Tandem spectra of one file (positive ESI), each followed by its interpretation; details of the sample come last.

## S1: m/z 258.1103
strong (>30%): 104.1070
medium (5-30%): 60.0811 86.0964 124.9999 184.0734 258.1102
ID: Not annotated. Elutes at 26 s.

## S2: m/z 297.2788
strong (>30%): 55.0546 [C4H7+] 57.0702 [C4H9+] 67.0545 [C5H7+] 69.0700 [C5H9+] 71.0856 [C5H11+] 79.0543 [C6H7+] 81.0699 [C6H9+] 83.0856 [C6H11+] 93.0699 [C7H9+] 95.0856 [C7H11+] 97.1012 [C7H13+] 107.0854 [C8H11+] 109.1012 [C8H13+] 121.1013 [C9H13+] 135.1169 [C10H15+] 149.1325 [C11H17+] 247.2422 [C18H31+ loss of CH6O2] 265.2526 [C18H33O+ loss of CH4O]
medium (5-30%): 70.0654 85.1013 [C6H13+] 91.0542 [C7H7+] 97.0648 [C6H9O+] 111.0808 [C7H11O+] 111.1170 [C8H15+] 123.1170 [C9H15+] 125.0962 [C8H13O+] 136.0760 139.1119 [C9H15O+] 163.1483 [C12H19+] 167.1433 [C11H19O+] 177.0339 177.1640 182.0810 250.9594 279.2325 297.2778 [C19H37O2+ (precursor)]
ID: Ion C19H37O2+; neutral C19H36O2, RDBE 2; structure open. Elutes at 29 s.

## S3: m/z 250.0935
strong (>30%): 136.0618 [C5H6N5+]
medium (5-30%): 56.9651 114.0662 [C4H8N3O+] 222.0438 250.0931 [C10H12N5O3+ (precursor)]
ID: The ion is C10H12N5O3+. May be an in-source fragment. Estimated probability 0.95. Elutes at 35 s.

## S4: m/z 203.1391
strong (>30%): 86.0965 [C5H12N+] 130.9819 132.1020 [C6H14NO2+ loss of C3H5NO]
medium (5-30%): 55.0545 [C4H7+] 67.0543 [C5H7+] 69.0700 [C5H9+] 81.0697 [C6H9+] 83.0854 [C6H11+] 84.0809 [C5H10N+] 91.0544 [C7H7+] 97.1012 [C7H13+] 107.0856 [C8H11+ loss of CH8N2O3] 112.1121 [C7H14N+ loss of C2H5NO3] 125.0962 [C8H13O+ loss of CH6N2O2] 129.1385 [C7H17N2+ loss of C2H2O3] 130.9670 148.9772 156.9975 157.1337 [C8H17N2O+ loss of CH2O2] 179.9916 180.0610 203.1427
weak (<5%): 72.0808 [C4H10N+] 79.0544 [C6H7+] 107.9504 116.9661 128.9506 156.9749
ID: C9H19N2O3+; most likely C9H18N2O3 as [M+H]+. No structure assigned. Likely class: Carboxylic acids and derivatives. Estimated probability 0.99. Elutes at 36 s.
Structure candidates for C9H18N2O3 [M+H]+, most likely first: 0.10 Ala-Ile, CCC(C)C(NC(=O)C(C)N)C(=O)O; 0.06 Ala-Leu, CC(C)CC(NC(=O)C(C)N)C(=O)O; 0.84 not listed

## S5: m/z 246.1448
strong (>30%): 69.0700 [C5H9+] 86.0964 [C5H12N+] 87.0554 [C3H7N2O+] 110.0237 [C5H4NO2+] 113.1073 [C6H13N2+] 141.1022 [C7H13N2O+] 143.1179 [C7H15N2O+] 166.0862 [C9H12NO2+ loss of CH8N2O2] 187.1078 [C8H15N2O3+ loss of C2H5NO] 212.0918 229.1183 [C10H17N2O4+ loss of NH3]
medium (5-30%): 70.0288 [C3H4NO+] 72.0809 [C4H10N+] 84.0807 [C5H10N+] 85.0396 [C3H5N2O+] 98.0238 [C4H4NO2+] 113.0344 [C4H5N2O2+] 124.0393 [C6H6NO2+] 132.1021 [C6H14NO2+] 138.0912 [C8H12NO+] 155.1180 [C8H15N2O+ loss of C2H5NO3] 169.0974 [C8H13N2O2+ loss of C2H7NO2] 171.1130 [C8H15N2O2+ loss of C2H5NO2] 183.1125 [C9H15N2O2+ loss of CH5NO2] 200.1402 [C9H18N3O2+ loss of CH2O2] 211.1084 [C10H15N2O3+ loss of H2O + NH3] 228.1351 [C10H18N3O3+ loss of H2O] 246.1460 [C10H20N3O4+ (precursor)]
ID: C10H20N3O4+; most likely C10H19N3O4 as [M+H]+. No structure assigned. Likely class: Carboxylic acids and derivatives. Estimated probability 0.99. Elutes at 37 s.
Structure candidates for C10H19N3O4 [M+H]+, most likely first: 0.18 Asparaginyl-Isoleucine, CCC(C)C(NC(=O)C(N)CC(N)=O)C(=O)O; 0.04 Asn-Leu, CC(C)CC(NC(=O)C(N)CC(N)=O)C(=O)O; 0.78 not listed

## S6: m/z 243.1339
strong (>30%): 84.0444 [C4H6NO+] 86.0965 [C5H12N+] 132.1020 [C6H14NO2+] 197.1286 [C10H17N2O2+ loss of CH2O2]
medium (5-30%): 55.0546 [C4H7+] 57.0702 [C4H9+] 67.0544 [C5H7+] 69.0700 [C5H9+] 70.0652 [C4H8N+] 79.0543 [C6H7+] 81.0699 [C6H9+] 84.0807 [C5H10N+] 93.0699 [C7H9+] 95.0855 [C7H11+] 109.1011 [C8H13+] 113.0598 [C6H9O2+] 142.9818 196.9326 201.9247 219.9490 243.1364 [C11H19N2O4+ (precursor)]
ID: The ion is C11H19N2O4+. Estimated probability 1.00. Elutes at 48 s.

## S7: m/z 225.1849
strong (>30%): 55.0547 [C4H7+] 57.0702 [C4H9+] 67.0544 [C5H7+] 69.0699 [C5H9+] 71.0492 [C4H7O+] 79.0543 [C6H7+] 81.0335 [C5H5O+] 81.0699 [C6H9+] 83.0856 [C6H11+] 91.0543 [C7H7+] 93.0700 [C7H9+] 95.0857 [C7H11+] 105.0701 [C8H9+] 109.1012 [C8H13+] 119.0856 [C9H11+] 133.1014 152.9869 193.1223 196.9041 207.1378
medium (5-30%): 83.0491 [C5H7O+] 95.0492 [C6H7O+] 100.1121 105.0336 107.0853 [C8H11+] 109.0652 [C7H9O+] 116.9665 121.1014 [C9H13+] 123.1167 [C9H15+] 140.9865 147.1168 [C11H15+ loss of C3H10O2] 189.1644 [C14H21+ loss of 2 H2O] 206.8892 207.1014 207.1747 [C14H23O+ loss of H2O] 213.0245
ID: The ion is C14H25O2+. Estimated probability 0.98. Elutes at 71 s.

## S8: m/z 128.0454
strong (>30%): 57.0450 [C2H5N2+ loss of C2HNO2] 128.0453 [C4H6N3O2+ (precursor)]
medium (5-30%): 82.0651
weak (<5%): 55.0546 100.0757
ID: C4H6N3O2+; most likely C4H5N3O2 as [M+H]+. No structure assigned. Estimated probability 1.00. Elutes at 74 s.
Structure candidates for C4H5N3O2 [M+H]+, most likely first: 0.09 5-Aminouracil, Nc1c[nH]c(=O)[nH]c1=O; 0.09 5-imino-1-methylimidazolidine-2,4-dione, CN1C(=N)C(=O)NC1=O; 0.05 6-Azathymine, Cc1n[nH]c(=O)[nH]c1=O; 0.04 2-methyliminoimidazolidine-4,5-dione, CN=C1NC(=O)C(=O)N1; 0.73 not listed

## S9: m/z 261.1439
strong (>30%): 84.0444 [C4H6NO+] 86.0965 [C5H12N+] 132.1020 [C6H14NO2+]
medium (5-30%): 57.0701 95.0857 130.0506 [C5H8NO3+] 149.0233 198.1130 [C10H16NO3+ loss of CH5NO2] 244.1193 261.1466 [C11H21N2O5+ (precursor)]
ID: Tentative: gamma-Glutamylleucine (C11H20N2O5, [M+H]+), CC(C)CC(NC(=O)CCC(N)C(=O)O)C(=O)O, or a close isomer. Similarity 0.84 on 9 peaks. Elutes at 78 s.

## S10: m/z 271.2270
strong (>30%): 55.0546 [C4H7+] 57.0702 [C4H9+] 67.0545 [C5H7+] 69.0700 [C5H9+] 71.0856 [C5H11+] 81.0700 [C6H9+] 83.0855 [C6H11+] 95.0856 [C7H11+] 97.1009 [C7H13+] 109.1012 [C8H13+] 123.1167 [C9H15+]
medium (5-30%): 57.0338 [C3H5O+] 70.0651 71.0492 [C4H7O+] 79.0544 [C6H7+] 85.1010 [C6H13+] 86.0964 91.0545 [C7H7+] 93.0699 [C7H9+] 97.0648 [C6H9O+] 103.0753 [C5H11O2+] 107.0856 [C8H11+] 111.0806 [C7H11O+] 111.1167 [C8H15+] 119.0857 [C9H11+] 121.1017 [C9H13+] 131.0858 [C10H11+] 133.1013 [C10H13+] 135.1169 [C10H15+] 145.1010 [C11H13+] 159.1172 175.1483 [C13H19+ loss of C3H12O3] 187.1483 [C14H19+ loss of C2H12O3] 217.1951 [C16H25+ loss of 3 H2O] 235.2061 [C16H27O+ loss of 2 H2O] 253.2153 [C16H29O2+ loss of H2O]
ID: The ion is C16H31O3+. Estimated probability 0.99. Elutes at 98 s.

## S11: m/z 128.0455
strong (>30%): 57.0450 [C2H5N2+ loss of C2HNO2] 128.0454 [C4H6N3O2+ (precursor)]
medium (5-30%): 82.0652 100.0757
ID: C4H6N3O2+; most likely C4H5N3O2 as [M+H]+. No structure assigned. Estimated probability 1.00. Elutes at 100 s.
Structure candidates for C4H5N3O2 [M+H]+, most likely first: 0.09 5-Aminouracil, Nc1c[nH]c(=O)[nH]c1=O; 0.09 5-imino-1-methylimidazolidine-2,4-dione, CN1C(=N)C(=O)NC1=O; 0.05 6-Azathymine, Cc1n[nH]c(=O)[nH]c1=O; 0.04 2-methyliminoimidazolidine-4,5-dione, CN=C1NC(=O)C(=O)N1; 0.73 not listed

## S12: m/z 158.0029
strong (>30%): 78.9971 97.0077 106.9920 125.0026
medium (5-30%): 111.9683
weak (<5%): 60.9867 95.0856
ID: Unknown. Elutes at 103 s.

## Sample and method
Acquired on: Q Exactive
Preparation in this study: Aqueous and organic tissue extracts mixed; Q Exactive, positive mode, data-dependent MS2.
Run details: method: Q Exactive, positive mode, ddMS2; run type: pooled QC
Dataset: Mice GIMap Oesophagus Positive
Repository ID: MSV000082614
